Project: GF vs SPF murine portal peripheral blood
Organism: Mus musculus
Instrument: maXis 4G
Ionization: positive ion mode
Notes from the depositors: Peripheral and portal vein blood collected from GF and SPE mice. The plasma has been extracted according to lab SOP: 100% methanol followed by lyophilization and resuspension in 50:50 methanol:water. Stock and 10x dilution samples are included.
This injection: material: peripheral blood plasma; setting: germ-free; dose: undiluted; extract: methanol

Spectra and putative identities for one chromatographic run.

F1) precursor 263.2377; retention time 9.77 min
ABUNDANT (> 40 %) at m/z 263.237 [precursor].
LESS ABUNDANT (10–40 %) at m/z 81.071 [C6H9+ (C12H22O lost)] 95.087 [C7H11+ (C11H20O lost)] 109.102 [C8H13+ (C10H18O lost)] 123.119 245.226 [C18H29+ (H2O lost)].
LOW ABUNDANCE (≤ 10 %) at m/z 79.054 [C6H7+ (C12H24O lost)] 97.067 [C6H9O+ (C12H22 lost)] 97.103 [C7H13+ (C11H18O lost)] 111.079 133.105 137.134 [C10H17+ (C8H14O lost)] 151.151 152.160 163.148 [C12H19+ (C6H12O lost)] 175.150 [C13H19+ (C5H12O lost)] 207.174 [C14H23O+ (C4H8 lost)] 219.211 [C16H27+ (C2H4O lost)].
Annotation?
Ion formula C18H31O+; adduct and structure open. Possibly formed in the source.

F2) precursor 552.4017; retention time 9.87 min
ABUNDANT (> 40 %) at m/z 184.074 [C5H15NO4P+] 552.404 [precursor].
LESS ABUNDANT (10–40 %) at m/z 104.109 [C5H14NO+] 337.201 412.784.
LOW ABUNDANCE (≤ 10 %) at m/z 82.947 101.065 103.075 [C5H11O2+] 125.001 [C2H6O4P+] 149.093 185.076 305.250 317.178 321.204 328.209 395.065 474.217 507.355.
Best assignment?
LPC 20:0, C28H58NO7P, [M+H]+; lysophosphatidylcholine by its class-specific fragments.

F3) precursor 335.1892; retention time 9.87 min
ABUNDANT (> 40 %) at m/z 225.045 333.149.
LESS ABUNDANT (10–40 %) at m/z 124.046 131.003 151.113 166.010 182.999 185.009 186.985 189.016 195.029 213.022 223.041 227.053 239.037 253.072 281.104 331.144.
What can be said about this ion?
No confident match or formula.

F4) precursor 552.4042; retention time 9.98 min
ABUNDANT (> 40 %) at m/z 184.074 [C5H15NO4P+] 552.399 [precursor].
LESS ABUNDANT (10–40 %) at m/z 104.108 [C5H14NO+] 124.999 [C2H6O4P+].
LOW ABUNDANCE (≤ 10 %) at m/z 86.097 [C5H12N+] 105.109 117.963 165.050 184.024 185.080 186.083 236.920 238.096 331.149 375.177 496.720 513.207 534.392 [C28H57NO6P+ (H2O lost)].
Best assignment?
Fragments are those of a lysophosphatidylcholine. Mass fits LPC 20:0, C28H58NO7P, as [M+H]+.

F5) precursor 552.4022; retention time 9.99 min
ABUNDANT (> 40 %) at m/z 184.075 [C5H15NO4P+] 552.403 [precursor].
LESS ABUNDANT (10–40 %) at m/z 104.107 [C5H14NO+].
LOW ABUNDANCE (≤ 10 %) at m/z 86.097 [C5H12N+] 89.061 115.960 123.041 125.002 [C2H6O4P+] 133.088 133.970 166.060 185.076 198.135 255.161 369.331 388.255 534.392 [C28H57NO6P+ (H2O lost)] 537.997.
Annotation?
[M+H]+ of LPC 20:0, C28H58NO7P (rule-based lipid annotation).

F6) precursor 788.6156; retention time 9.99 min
ABUNDANT (> 40 %) at m/z 184.074 [C5H15NO4P+].
LESS ABUNDANT (10–40 %) at m/z 786.597 788.621 [precursor].
LOW ABUNDANCE (≤ 10 %) at m/z 86.097 [C5H12N+] 125.001 [C2H6O4P+] 185.076 785.454 786.467.
Which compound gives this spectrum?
[M+H]+ of PC 36:1, C44H86NO8P (rule-based lipid annotation).

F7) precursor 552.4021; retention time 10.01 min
ABUNDANT (> 40 %) at m/z 184.074 [C5H15NO4P+] 552.402 [precursor].
LESS ABUNDANT (10–40 %) at m/z 104.108 [C5H14NO+].
LOW ABUNDANCE (≤ 10 %) at m/z 86.097 [C5H12N+] 124.999 [C2H6O4P+] 166.064 185.073 258.118 295.049 369.338 420.334 436.834 463.293 526.996 534.341 534.396 [C28H57NO6P+ (H2O lost)] 535.400 550.634.
Annotation?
lysophosphatidylcholine; LPC 20:0; C28H58NO7P; [M+H]+. The spectrum gives chain length, not branching or attachment site.

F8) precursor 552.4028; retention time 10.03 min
ABUNDANT (> 40 %) at m/z 184.075 [C5H15NO4P+] 552.402 [precursor].
LESS ABUNDANT (10–40 %) at m/z 104.107 [C5H14NO+].
LOW ABUNDANCE (≤ 10 %) at m/z 86.096 105.110 124.997 133.085 185.077 249.110 264.192 285.191 295.109 295.228 321.931 403.305 527.989 534.396 [C28H57NO6P+ (H2O lost)] 550.629.
Which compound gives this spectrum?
Lipid: LPC 20:0 (C28H58NO7P, [M+H]+).

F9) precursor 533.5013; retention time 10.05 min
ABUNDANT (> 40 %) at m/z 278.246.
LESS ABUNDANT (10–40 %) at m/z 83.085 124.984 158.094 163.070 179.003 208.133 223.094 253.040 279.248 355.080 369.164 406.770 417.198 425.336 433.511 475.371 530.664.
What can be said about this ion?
No annotation.

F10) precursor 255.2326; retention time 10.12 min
ABUNDANT (> 40 %) at m/z 135.118 [C10H15+ (C6H16O2 lost)] 219.211 [C16H27+ (2 H2O lost)] 237.222 [C16H29O+ (H2O lost)].
LESS ABUNDANT (10–40 %) at m/z 83.086 [C6H11+ (C10H20O2 lost)] 85.102 [C6H13+ (C10H18O2 lost)] 95.087 [C7H11+ (C9H20O2 lost)] 97.066 [C6H9O+ (C10H22O lost)] 97.102 [C7H13+ (C9H18O2 lost)] 111.118 [C8H15+ (C8H16O2 lost)] 121.101 [C9H13+ (C7H18O2 lost)] 125.096 [C8H13O+ (C8H18O lost)] 149.133 153.128 [C10H17O+ (C6H14O lost)] 163.148 167.144 [C11H19O+ (C5H12O lost)] 185.155 [C11H21O2+ (C5H10 lost)] 238.227 255.231 [precursor].
Best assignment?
Ion formula C16H31O2+; adduct and structure open.

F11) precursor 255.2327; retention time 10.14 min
ABUNDANT (> 40 %) at m/z 83.086 [C6H11+ (C10H20O2 lost)] 97.102 [C7H13+ (C9H18O2 lost)] 121.102 [C9H13+ (C7H18O2 lost)] 135.117 [C10H15+ (C6H16O2 lost)] 149.133 153.128 [C10H17O+ (C6H14O lost)] 219.212 [C16H27+ (2 H2O lost)] 237.222 [C16H29O+ (H2O lost)].
LESS ABUNDANT (10–40 %) at m/z 81.071 [C6H9+ (C10H22O2 lost)] 85.103 [C6H13+ (C10H18O2 lost)] 97.065 [C6H9O+ (C10H22O lost)] 107.087 [C8H11+ (C8H20O2 lost)] 125.098 [C8H13O+ (C8H18O lost)] 129.090 139.112 [C9H15O+ (C7H16O lost)] 163.149 171.139 [C10H19O2+ (C6H12 lost)] 181.161 [C12H21O+ (C4H10O lost)].
Annotation?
Ion formula C16H31O2+; adduct and structure open.

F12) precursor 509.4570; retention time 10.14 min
ABUNDANT (> 40 %) at m/z 237.223 [C16H29O+] 255.232 [C16H31O2+].
LESS ABUNDANT (10–40 %) at m/z 121.101 [C9H13+] 219.210 [C16H27+] 238.225 256.237 473.435 [C32H57O2+ (2 H2O lost)].
LOW ABUNDANCE (≤ 10 %) at m/z 95.086 [C7H11+] 109.102 [C8H13+] 111.120 113.133 [C8H17+] 137.134 [C10H17+] 139.110 149.134 [C11H17+] 167.144 [C11H19O+] 181.162 220.216 491.450 [C32H59O3+ (H2O lost)].
Which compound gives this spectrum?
Ion formula C32H61O4+; adduct and structure open.

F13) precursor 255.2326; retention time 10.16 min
ABUNDANT (> 40 %) at m/z 83.087 [C6H11+ (C10H20O2 lost)] 219.211 [C16H27+ (2 H2O lost)] 237.223 [C16H29O+ (H2O lost)].
LESS ABUNDANT (10–40 %) at m/z 81.070 [C6H9+ (C10H22O2 lost)] 85.102 [C6H13+ (C10H18O2 lost)] 93.071 [C7H9+ (C9H22O2 lost)] 95.086 [C7H11+ (C9H20O2 lost)] 97.065 [C6H9O+ (C10H22O lost)] 97.103 [C7H13+ (C9H18O2 lost)] 121.101 [C9H13+ (C7H18O2 lost)] 123.117 [C9H15+ (C7H16O2 lost)] 125.098 [C8H13O+ (C8H18O lost)] 129.090 [C7H13O2+ (C9H18 lost)] 139.114 149.132 153.130 163.147 220.211.
Identity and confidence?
Ion formula C16H31O2+; adduct and structure open.

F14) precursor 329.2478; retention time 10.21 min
ABUNDANT (> 40 %) at m/z 329.248 [precursor].
LESS ABUNDANT (10–40 %) at m/z 311.238 [C22H31O+ (H2O lost)].
LOW ABUNDANCE (≤ 10 %) at m/z 107.086 [C8H11+] 109.101 [C8H13+] 119.088 121.102 [C9H13+] 131.086 [C10H11+ (C12H22O2 lost)] 133.104 135.118 [C10H15+ (C12H18O2 lost)] 145.101 [C11H13+ (C11H20O2 lost)] 147.118 [C11H15+ (C11H18O2 lost)] 149.134 [C11H17+ (C11H16O2 lost)] 159.116 [C12H15+ (C10H18O2 lost)] 161.133 [C12H17+ (C10H16O2 lost)] 175.148 [C13H19+ (C9H14O2 lost)] 187.148 [C14H19+ (C8H14O2 lost)] 201.164 [C15H21+ (C7H12O2 lost)] 259.172.
Which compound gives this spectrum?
Tentative: FA 22:6 (C22H32O2, [M+H]+).

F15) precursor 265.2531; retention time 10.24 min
ABUNDANT (> 40 %) at m/z 265.254 [precursor].
LESS ABUNDANT (10–40 %) at m/z 81.072 83.086 [C6H11+ (C12H22O lost)] 95.087 [C7H11+ (C11H22O lost)] 109.103 [C8H13+ (C10H20O lost)] 111.119 [C8H15+ (C10H18O lost)] 121.102 [C9H13+ (C9H20O lost)] 149.133 [C11H17+ (C7H16O lost)] 247.242 [C18H31+ (H2O lost)].
LOW ABUNDANCE (≤ 10 %) at m/z 85.100 [C6H13+ (C12H20O lost)] 96.093 97.101 [C7H13+ (C11H20O lost)] 107.086 [C8H11+ (C10H22O lost)] 111.081 [C7H11O+ (C11H22 lost)] 123.114 125.130 137.131 248.249.
Best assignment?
Ion formula C18H33O+; adduct and structure open.

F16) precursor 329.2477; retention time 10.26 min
ABUNDANT (> 40 %) at m/z 329.247 [precursor].
LESS ABUNDANT (10–40 %) at m/z 93.071 [C7H9+] 117.072 [C9H9+] 119.085 [C9H11+] 135.118 [C10H15+ (C12H18O2 lost)] 145.102 [C11H13+ (C11H20O2 lost)] 147.120 159.117 [C12H15+ (C10H18O2 lost)] 207.136 311.234.
LOW ABUNDANCE (≤ 10 %) at m/z 107.085 [C8H11+] 121.102 [C9H13+] 133.103 [C10H13+ (C12H20O2 lost)] 135.084 161.133 [C12H17+ (C10H16O2 lost)] 175.144 187.149 [C14H19+ (C8H14O2 lost)] 293.227 [C22H29+ (2 H2O lost)].
Which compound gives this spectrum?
Ion formula C22H33O2+; adduct and structure open.

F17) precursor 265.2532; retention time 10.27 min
ABUNDANT (> 40 %) at m/z 265.253 [precursor].
LESS ABUNDANT (10–40 %) at m/z 81.071 [C6H9+ (C12H24O lost)] 83.087 [C6H11+ (C12H22O lost)] 95.087 [C7H11+ (C11H22O lost)] 109.101 [C8H13+ (C10H20O lost)] 135.118 [C10H15+ (C8H18O lost)] 247.242 [C18H31+ (H2O lost)].
LOW ABUNDANCE (≤ 10 %) at m/z 79.056 [C6H7+ (C12H26O lost)] 93.071 [C7H9+ (C11H24O lost)] 97.101 [C7H13+ (C11H20O lost)] 107.086 [C8H11+ (C10H22O lost)] 111.119 [C8H15+ (C10H18O lost)] 113.095 [C7H13O+ (C11H20 lost)] 125.096 [C8H13O+ (C10H20 lost)] 125.135 149.132 [C11H17+ (C7H16O lost)] 155.144 [C10H19O+ (C8H14 lost)] 248.250.
What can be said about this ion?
Ion formula C18H33O+; adduct and structure open.

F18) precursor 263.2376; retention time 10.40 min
ABUNDANT (> 40 %) at m/z 263.238 [precursor].
LESS ABUNDANT (10–40 %) at m/z 81.071 [C6H9+ (C12H22O lost)] 95.087 [C7H11+ (C11H20O lost)] 109.101 [C8H13+ (C10H18O lost)] 133.102 [C10H13+ (C8H18O lost)] 135.118 [C10H15+ (C8H16O lost)] 245.227 [C18H29+ (H2O lost)].
LOW ABUNDANCE (≤ 10 %) at m/z 79.055 [C6H7+ (C12H24O lost)] 83.088 105.072 119.086 [C9H11+ (C9H20O lost)] 121.103 [C9H13+ (C9H18O lost)] 149.134 [C11H17+ (C7H14O lost)] 161.133 [C12H17+ (C6H14O lost)] 163.145 165.169 179.184 246.228.
Annotation?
Ion formula C18H31O+; adduct and structure open.

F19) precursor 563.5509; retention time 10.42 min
ABUNDANT (> 40 %) at m/z 282.280 [C18H36NO+].
LESS ABUNDANT (10–40 %) at m/z 83.086 [C6H11+] 97.103 [C7H13+] 111.118 [C8H15+] 245.227 [C18H29+] 263.238 [C18H31O+] 283.284 561.486.
LOW ABUNDANCE (≤ 10 %) at m/z 95.087 [C7H11+] 123.118 [C9H15+] 125.133 [C9H17+] 135.118 [C10H15+] 179.145 [C12H19O+] 247.243 [C18H31+] 264.242 265.252 [C18H33O+] 281.250 [C18H33O2+] 543.477.
Annotation?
Ion formula C36H71N2O2+; adduct and structure open.

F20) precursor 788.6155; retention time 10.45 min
ABUNDANT (> 40 %) at m/z 184.074 [C5H15NO4P+].
LESS ABUNDANT (10–40 %) at m/z 786.602 788.617 [precursor].
LOW ABUNDANCE (≤ 10 %) at m/z 86.098 125.001 185.077.
What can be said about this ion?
Lipid: PC 36:1 (C44H86NO8P, [M+H]+).
